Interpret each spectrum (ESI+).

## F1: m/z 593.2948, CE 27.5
593.2945 40 C31H45O11+ precursor
557.2747 8 C31H41O9+
211.1327 24 C12H19O3+
193.1220 18 C12H17O2+
175.1118 8 C12H15O+
165.0912 18 C10H13O2+
157.1009 8 C12H13+
147.1167 10 C11H15+
137.0959 20 C9H13O+
131.0857 8 C10H11+
129.0699 10 C10H9+
127.0389 8 C6H7O3+
121.0650 7 C8H9O+
119.0856 37 C9H11+
117.0701 8 C9H9+
111.0442 7 C6H7O2+
109.0288 15 C6H5O2+
107.0859 8 C8H11+
107.0496 7 C7H7O+
105.0701 16 C8H9+
97.0652 7 C6H9O+
97.0288 13 C5H5O2+
95.0861 12 C7H11+
95.0495 19 C6H7O+
93.0703 20 C7H9+
91.0547 47 C7H7+
85.0289 17 C4H5O2+
83.0861 10 C6H11+
83.0497 10 C5H7O+
81.0704 18 C6H9+
81.0341 100 C5H5O+
79.0548 21 C6H7+
69.0342 13 C4H5O+
67.0550 22 C5H7+
55.0550 10 C4H7+
53.0394 8 C4H5+
Call: Ion formula C31H45O11+; adduct and structure open. Confidence 0.98.

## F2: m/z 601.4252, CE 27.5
233.1539 28 C15H21O2+
221.1541 23 C14H21O2+
209.1323 24 C16H17+
197.1326 21 C15H17+
183.1169 27 C14H15+
173.1323 23 C13H17+
171.1170 31 C13H15+
169.1012 27 C13H13+
167.1068 62 C10H15O2+
159.1169 41 C12H15+
157.1013 61 C12H13+
147.1168 24 C11H15+
145.1011 68 C11H13+
143.0855 42 C11H11+
142.0777 24 C11H10+•
135.1167 21 C10H15+
135.0805 22 C9H11O+
133.1012 64 C10H13+
131.0854 42 C10H11+
129.0698 24 C10H9+
121.1013 85 C9H13+
119.0857 100 C9H11+
109.1014 35 C8H13+
107.0858 80 C8H11+
105.0702 97 C8H9+
95.0860 46 C7H11+
95.0497 29 C6H7O+
93.0703 77 C7H9+
91.0547 63 C7H7+
81.0704 50 C6H9+
81.0342 25 C5H5O+
79.0548 41 C6H7+
69.0706 29 C5H9+
67.0549 45 C5H7+
57.0707 21 C4H9+
55.0551 30 C4H7+
Call: Ion formula C40H57O4+; adduct and structure open. Likely class: Prenol lipids. Confidence 0.99.

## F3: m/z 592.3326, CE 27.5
395.2432 36 C22H35O6+
377.2314 8
249.1848 9 C16H25O2+
233.1894 15 C16H25O+
215.1796 15 C16H23+
159.1169 9 C12H15+
149.1324 8 C11H17+
147.1168 10 C11H15+
145.0494 15 C6H9O4+
135.1168 12 C10H15+
133.1009 13 C10H13+
131.0856 9 C10H11+
127.0390 100 C6H7O3+
121.1013 31 C9H13+
119.0856 12 C9H11+
109.1014 16 C8H13+
109.0287 42 C6H5O2+
107.0857 17 C8H11+
105.0704 16 C8H9+
99.0444 62 C5H7O2+
97.0288 36 C5H5O2+
95.0860 29 C7H11+
95.0496 9 C6H7O+
93.0703 46 C7H9+
91.0545 17 C7H7+
85.0289 19 C4H5O2+
81.0705 40 C6H9+
81.0341 38 C5H5O+
79.0548 41 C6H7+
73.0291 10 C3H5O2+
71.0499 12 C4H7O+
69.0342 40 C4H5O+
67.0550 33 C5H7+
55.0550 9 C4H7+
55.0187 20 C3H3O+
53.0394 8 C4H5+
Call: Ion C28H50NO12+, likely [M+NH4]+ of C28H46O12; structure open. Confidence 1.00.

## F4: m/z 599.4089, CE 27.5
599.4114 76 C40H55O4+ precursor
581.4025 16
233.1531 35 C15H21O2+
221.1527 32
209.1331 12 C16H17+
197.1328 13 C15H17+
183.1172 11 C14H15+
171.1169 18 C13H15+
169.1012 14 C13H13+
167.1066 100 C10H15O2+
165.0910 17 C10H13O2+
159.1167 18 C12H15+
157.1012 24 C12H13+
151.0749 14 C9H11O2+
149.0960 17 C10H13O+
147.1170 13 C11H15+
147.0809 13 C10H11O+
145.1011 35 C11H13+
143.0857 19 C11H11+
133.1010 25 C10H13+
131.0855 18 C10H11+
123.0806 15 C8H11O+
121.1013 59 C9H13+
119.0858 40 C9H11+
109.1014 19 C8H13+
107.0859 30 C8H11+
105.0701 50 C8H9+
95.0860 32 C7H11+
95.0497 17 C6H7O+
93.0704 59 C7H9+
91.0547 34 C7H7+
81.0705 39 C6H9+
79.0548 24 C6H7+
69.0706 25 C5H9+
67.0550 29 C5H7+
55.0551 15 C4H7+
Call: Ion formula C40H55O4+; adduct and structure open. Likely class: Prenol lipids. Confidence 0.94.

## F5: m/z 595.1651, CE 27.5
449.1071 50 C21H21O11+
431.0968 46 C21H19O10+
413.0865 24 C21H17O9+
395.0757 21
383.0752 32
377.0652 11
367.0807 4
365.0651 12
353.0650 50 C19H13O7+
349.0690 4
339.0858 17 C19H15O6+
337.0713 4 C19H13O6+
329.0651 96 C17H13O7+
325.0701 24 C18H13O6+
323.0548 3
321.0744 3
313.0698 7
311.0549 13 C17H11O6+
300.0622 10
299.0546 100 C16H11O6+
297.0751 9
287.0547 8 C15H11O6+
286.0467 3
283.0600 11 C16H11O5+
195.0287 3
183.0285 7 C8H7O5+
167.0338 5 C8H7O4+
165.0179 8 C8H5O4+
163.0389 3
137.0230 5 C7H5O3+
129.0548 6 C6H9O3+
85.0289 39 C4H5O2+
72.0813 3
71.0498 39 C4H7O+
70.0657 3
57.0343 7 C3H5O+
Call: Ion formula C27H31O15+; adduct and structure open. Confidence 1.00.

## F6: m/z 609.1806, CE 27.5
591.1685 4
573.1584 6
505.1342 3
447.1281 17 C22H23O10+
429.1175 33 C22H21O9+
411.1069 100 C22H19O8+
393.0964 44
378.0736 11
367.0808 56 C20H15O7+
365.1018 12 C21H17O6+
351.0861 6 C20H15O6+
350.0782 13
343.0807 63 C18H15O7+
341.1012 3
339.0858 18 C19H15O6+
336.0627 3
328.0573 12
327.0862 5 C18H15O6+
327.0486 3
325.0700 8
324.0627 16
322.0826 4
314.0767 5
313.0702 42 C17H13O6+
311.0906 6
310.0479 4
301.0704 5 C16H13O6+
300.0631 4
299.0527 3
298.0471 9
297.0750 3
296.0676 8
165.0184 5 C8H5O4+
151.0389 9 C8H7O3+
85.0288 3 C4H5O2+
69.0342 13 C4H5O+
Call: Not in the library, but it fragments like a known compound (CC1OC(Oc2cc(O)c3c(=O)cc(-c4ccc(O)cc4)oc3c2C2OC(CO)C(O)C(O)C2O)C(O)C(O)C1O) offset by +30.0106 = +CH2O. So [M+H]+ of C28H32O15. The link is tentative. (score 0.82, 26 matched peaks).

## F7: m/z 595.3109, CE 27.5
433.2585 56 C25H37O6+
415.2479 100 C25H35O5+
341.2109 44 C22H29O3+
323.2005 52 C22H27O2+
259.0961 17 C15H15O4+
195.1167 15 C15H15+
169.1010 21 C13H13+
163.0390 30 C9H7O3+
155.0854 23 C12H11+
149.0961 23 C10H13O+
145.1012 14 C11H13+
143.0856 25 C11H11+
141.0698 18 C11H9+
131.0856 41 C10H11+
129.0700 42 C10H9+
121.1012 19 C9H13+
119.0858 30 C9H11+
117.0700 29 C9H9+
107.0858 17 C8H11+
105.0703 42 C8H9+
97.0652 42 C6H9O+
97.0287 18 C5H5O2+
95.0860 22 C7H11+
95.0497 14 C6H7O+
93.0704 44 C7H9+
91.0547 59 C7H7+
91.0394 14 C3H7O3+
85.0290 28 C4H5O2+
81.0705 46 C6H9+
81.0341 28 C5H5O+
79.0549 47 C6H7+
69.0707 31 C5H9+
69.0342 20 C4H5O+
67.0550 44 C5H7+
61.0292 31 C2H5O2+
55.0550 17 C4H7+
Call: Ion formula C31H47O11+; adduct and structure open. Confidence 0.97.

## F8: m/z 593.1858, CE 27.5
447.1284 23 C22H23O10+
429.1174 16 C22H21O9+
415.1020 47 C21H19O9+
411.1068 32 C22H19O8+
397.0911 59 C21H17O8+
393.0964 13
379.0806 83
351.0857 45 C20H15O6+
337.0711 7 C19H13O6+
337.0332 7
333.0742 8
323.0913 49 C19H15O5+
323.0545 13 C18H11O6+
313.0701 28 C17H13O6+
311.0547 10 C17H11O6+
309.0746 18
308.0675 6
307.0599 11 C18H11O5+
299.0545 68 C16H11O6+
297.0756 13 C17H13O5+
297.0393 15 C16H9O6+
295.0604 20 C17H11O5+
285.0752 78 C16H13O5+
284.0659 7
283.0597 100 C16H11O5+
281.0805 9 C17H13O4+
271.0596 16 C15H11O5+
270.0515 10
242.0566 7
165.0181 9 C8H5O4+
91.0545 7 C7H7+
85.0289 27 C4H5O2+
81.0703 6 C6H9+
81.0341 10 C5H5O+
71.0498 32 C4H7O+
57.0343 7 C3H5O+
Call: Ion C28H33O14+, likely [M+H]+ of C28H32O14; structure open. Confidence 0.93.

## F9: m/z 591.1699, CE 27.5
445.1127 63 C22H21O10+
427.1021 100 C22H19O9+
409.0910 58
399.1057 5
383.0755 9 C20H15O8+
381.0964 20 C21H17O7+
367.0794 9
363.0858 4 C21H15O6+
355.0820 4 C19H15O7+
353.1021 19 C20H17O6+
353.0644 7
343.0808 30 C18H15O7+
341.0642 5
339.0862 15 C19H15O6+
338.0774 10
337.0711 12 C19H13O6+
329.0654 4 C17H13O7+
328.0575 7
327.0858 11 C18H15O6+
325.0698 11
324.0621 7
314.0772 7
313.0702 89 C17H13O6+
312.0623 7
311.0911 5 C18H15O5+
310.0829 4
310.0466 4
301.0702 12 C16H13O6+
298.0470 21
296.0681 5
270.0518 4
165.0181 10 C8H5O4+
129.0543 7 C6H9O3+
85.0290 44 C4H5O2+
71.0498 50 C4H7O+
57.0344 7 C3H5O+
Call: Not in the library, but it fragments like a known compound (CC1OC(c2c(O)cc3oc(-c4ccc(O)cc4)cc(=O)c3c2O)C(OC2OC(C)C(O)C(O)C2O)C(O)C1=O) offset by +30.0106 = +CH2O. So [M+H]+ of C28H30O14. The scaffold is a hypothesis. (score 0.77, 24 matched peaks).

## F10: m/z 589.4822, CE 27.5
589.4835 23 C37H65O5+ precursor
333.2425 40 C21H33O3+
315.2319 7 C21H31O2+
313.2734 100 C19H37O3+
259.2058 71 C18H27O+
241.1945 27 C18H25+
175.1487 13 C13H19+
173.1328 10 C13H17+
171.1168 9 C13H15+
161.1324 25 C12H17+
159.1169 11 C12H15+
149.1325 9 C11H17+
147.1167 26 C11H15+
145.1013 13 C11H13+
135.1170 15 C10H15+
133.1011 25 C10H13+
131.0855 14 C10H11+
121.1017 12 C9H13+
119.0857 36 C9H11+
117.0701 9 C9H9+
109.1015 20 C8H13+
107.0859 15 C8H11+
105.0702 32 C8H9+
95.0860 46 C7H11+
93.0703 37 C7H9+
91.0548 33 C7H7+
85.1017 16 C6H13+
83.0861 14 C6H11+
81.0704 41 C6H9+
79.0549 26 C6H7+
71.0863 32 C5H11+
69.0706 15 C5H9+
67.0550 38 C5H7+
57.0707 47 C4H9+
57.0343 9 C3H5O+
55.0550 16 C4H7+
Call: Ion C37H65O5+, likely [M+H]+ of C37H64O5; structure open. Confidence 0.92.

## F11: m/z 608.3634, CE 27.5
355.1531 6
325.2733 35 C20H37O3+
307.2628 76 C20H35O2+
295.2627 13 C19H35O2+
289.2526 22 C20H33O+
271.2419 14 C20H31+
185.1539 6 C11H21O2+
161.1322 7 C12H17+
159.1167 8 C12H15+
149.1324 16 C11H17+
147.1167 7 C11H15+
145.1015 6 C11H13+
137.1326 6 C10H17+
135.1166 11 C10H15+
133.1011 8 C10H13+
123.1169 17 C9H15+
121.1013 32 C9H13+
119.0858 12 C9H11+
111.0807 14 C7H11O+
109.1014 25 C8H13+
107.0857 24 C8H11+
105.0700 13 C8H9+
97.1016 7 C7H13+
97.0652 33 C6H9O+
95.0860 44 C7H11+
95.0496 22 C6H7O+
93.0703 100 C7H9+
91.0546 16 C7H7+
83.0861 26 C6H11+
81.0704 45 C6H9+
79.0548 14 C6H7+
69.0706 46 C5H9+
69.0341 6 C4H5O+
67.0550 17 C5H7+
57.0707 8 C4H9+
55.0551 12 C4H7+
Call: Ion C29H54NO12+, likely [M+NH4]+ of C29H50O12; structure open. Confidence 0.98.

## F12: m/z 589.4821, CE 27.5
589.4786 24 C37H65O5+ precursor
571.4709 13
333.2422 56 C21H33O3+
313.2732 97 C19H37O3+
259.2056 100 C18H27O+
241.1949 45 C18H25+
231.2108 14 C17H27+
185.1325 11 C14H17+
175.1485 14 C13H19+
171.1166 13 C13H15+
161.1326 44 C12H17+
159.1166 18 C12H15+
147.1166 45 C11H15+
145.1012 19 C11H13+
135.1171 16 C10H15+
133.1012 41 C10H13+
131.0856 19 C10H11+
121.1012 16 C9H13+
119.0857 56 C9H11+
117.0702 12 C9H9+
109.1015 22 C8H13+
107.0860 22 C8H11+
105.0702 58 C8H9+
95.0859 48 C7H11+
93.0704 41 C7H9+
91.0547 49 C7H7+
85.1018 17 C6H13+
83.0862 16 C6H11+
81.0705 57 C6H9+
79.0548 39 C6H7+
71.0863 29 C5H11+
69.0706 20 C5H9+
67.0550 49 C5H7+
57.0707 49 C4H9+
57.0342 11 C3H5O+
55.0551 21 C4H7+
Call: Ion C37H65O5+, likely [M+H]+ of C37H64O5; structure open. Confidence 0.92.

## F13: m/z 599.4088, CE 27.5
599.4100 100 C40H55O4+ precursor
581.3997 27 C40H53O3+
233.1533 43 C15H21O2+
221.1541 32 C14H21O2+
209.1331 12 C16H17+
197.1322 14 C15H17+
183.1167 13 C14H15+
173.1326 12 C13H17+
171.1169 17 C13H15+
169.1011 13 C13H13+
167.1067 98 C10H15O2+
165.0909 12 C10H13O2+
159.1169 19 C12H15+
157.1012 23 C12H13+
151.0753 16 C9H11O2+
149.0959 19 C10H13O+
147.0802 13 C10H11O+
145.1011 26 C11H13+
143.0857 19 C11H11+
133.1011 27 C10H13+
131.0854 21 C10H11+
123.0806 20 C8H11O+
121.1013 65 C9H13+
119.0856 37 C9H11+
109.1015 15 C8H13+
107.0859 35 C8H11+
105.0702 41 C8H9+
95.0859 31 C7H11+
95.0495 13 C6H7O+
93.0704 50 C7H9+
91.0547 29 C7H7+
81.0705 34 C6H9+
79.0549 24 C6H7+
69.0706 18 C5H9+
67.0550 25 C5H7+
55.0550 13 C4H7+
Call: Ion formula C40H55O4+; adduct and structure open. Likely class: Prenol lipids. Confidence 0.94.

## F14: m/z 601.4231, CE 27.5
601.4232 36 C40H57O4+ precursor
583.4130 11
521.3602 10
491.3515 11 C33H47O3+
441.2950 14
367.2623 7
301.2157 7 C20H29O2+
299.2006 7 C20H27O2+
247.1694 7 C16H23O2+
222.1566 13
221.1533 100 C14H21O2+
203.1429 10 C14H19O+
183.1164 7 C14H15+
181.1220 10 C11H17O2+
165.0910 24 C10H13O2+
159.1169 9 C12H15+
157.1010 11 C12H13+
151.0755 7 C9H11O2+
147.0802 10 C10H11O+
145.1012 17 C11H13+
143.0858 9 C11H11+
137.0962 7 C9H13O+
135.0800 6 C9H11O+
133.1010 11 C10H13+
131.0855 8 C10H11+
123.0805 10 C8H11O+
121.1013 12 C9H13+
119.0857 21 C9H11+
107.0858 12 C8H11+
105.0701 19 C8H9+
95.0859 11 C7H11+
93.0703 19 C7H9+
91.0547 12 C7H7+
81.0705 12 C6H9+
79.0547 8 C6H7+
67.0551 6 C5H7+
Call: Ion formula C40H57O4+; adduct and structure open. Likely class: Prenol lipids. Confidence 1.00.

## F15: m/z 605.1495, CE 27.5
459.0921 10 C22H19O11+
441.0812 35 C22H17O10+
397.0905 2
395.0770 2
387.0706 18 C19H15O9+
369.0966 3
367.0816 3
367.0438 4
351.0858 3
343.0813 2
341.0995 2
341.0653 65 C18H13O7+
339.0864 4
339.0488 3
327.0859 5 C18H15O6+
326.0419 11 C17H10O7+•
324.0616 3
314.0735 2
313.0703 100 C17H13O6+
312.0622 2
311.0550 2
298.0469 28 C16H10O6+•
270.0520 4
183.0289 7 C8H7O5+
165.0181 9 C8H5O4+
151.0393 3
149.0594 2
129.0549 2
85.0290 12 C4H5O2+
71.0499 12 C4H7O+
Call: Ion C28H29O15+, likely [M+H]+ of C28H28O15; structure open. Confidence 0.83.

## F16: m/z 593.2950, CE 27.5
593.2935 34 C31H45O11+ precursor
575.2802 11
557.2751 14 C31H41O9+
431.2425 10 C25H35O6+
211.1323 18 C12H19O3+
193.1220 16 C12H17O2+
165.0913 14 C10H13O2+
137.0959 17 C9H13O+
135.0803 10 C9H11O+
131.0856 12 C10H11+
129.0698 12 C10H9+
127.0389 10 C6H7O3+
123.0440 14 C7H7O2+
121.0650 12 C8H9O+
119.0857 30 C9H11+
117.0701 11 C9H9+
109.0287 13 C6H5O2+
107.0859 11 C8H11+
107.0495 12 C7H7O+
105.0701 19 C8H9+
97.0652 13 C6H9O+
97.0288 14 C5H5O2+
95.0858 16 C7H11+
95.0496 30 C6H7O+
93.0703 25 C7H9+
91.0546 44 C7H7+
85.0290 21 C4H5O2+
83.0497 12 C5H7O+
81.0704 22 C6H9+
81.0341 100 C5H5O+
79.0548 34 C6H7+
69.0706 13 C5H9+
69.0341 15 C4H5O+
67.0550 29 C5H7+
57.0343 10 C3H5O+
55.0550 13 C4H7+
Call: Ion formula C31H45O11+; adduct and structure open. Confidence 0.98.

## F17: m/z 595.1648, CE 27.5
449.1069 23
431.0965 57 C21H19O10+
413.0860 74 C21H17O9+
395.0756 53
385.0896 5
379.0815 5
377.0640 4
367.0806 23 C20H15O7+
353.0646 12
349.0690 5
341.0645 4
339.0853 31
339.0482 6
329.0650 26 C17H13O7+
327.0489 5
325.0702 17 C18H13O6+
324.0612 4
323.0536 11
315.0500 5 C16H11O7+
313.0700 19
313.0339 4
311.0543 15
301.0708 7 C16H13O6+
300.0603 6
299.0544 100 C16H11O6+
297.0748 8
287.0544 17 C15H11O6+
286.0471 4
283.0587 5
183.0284 6 C8H7O5+
179.0335 4
165.0181 13 C8H5O4+
129.0542 4
85.0290 25 C4H5O2+
71.0498 26 C4H7O+
57.0343 5 C3H5O+
Call: Ion formula C27H31O15+; adduct and structure open. Confidence 1.00.

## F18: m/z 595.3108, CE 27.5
433.2578 31 C25H37O6+
415.2479 100 C25H35O5+
341.2111 20 C22H29O3+
323.2001 20 C22H27O2+
313.2147 20
295.2064 12 C21H27O+
183.1167 14 C14H15+
171.1167 16 C13H15+
169.1012 13 C13H13+
163.0388 16 C9H7O3+
159.1168 16 C12H15+
157.1009 12 C12H13+
155.0849 16 C12H11+
145.1012 15 C11H13+
143.0855 18 C11H11+
141.0700 14 C11H9+
133.1010 12 C10H13+
131.0857 28 C10H11+
129.0700 21 C10H9+
121.1016 13 C9H13+
119.0856 23 C9H11+
117.0702 23 C9H9+
105.0703 23 C8H9+
97.0652 39 C6H9O+
97.0288 12 C5H5O2+
95.0860 17 C7H11+
93.0704 23 C7H9+
91.0547 39 C7H7+
85.0289 18 C4H5O2+
81.0704 29 C6H9+
81.0341 15 C5H5O+
79.0548 29 C6H7+
69.0707 16 C5H9+
67.0550 29 C5H7+
61.0292 20 C2H5O2+
55.0551 15 C4H7+
Call: Ion formula C31H47O11+; adduct and structure open. Confidence 0.97.

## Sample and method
Organism listed for the study: Oenanthe javanica
Mass spectrometer: Q Exactive
Dataset: Reference metabolome of Oenanthe javanica, several tissues, redundant spectra removed
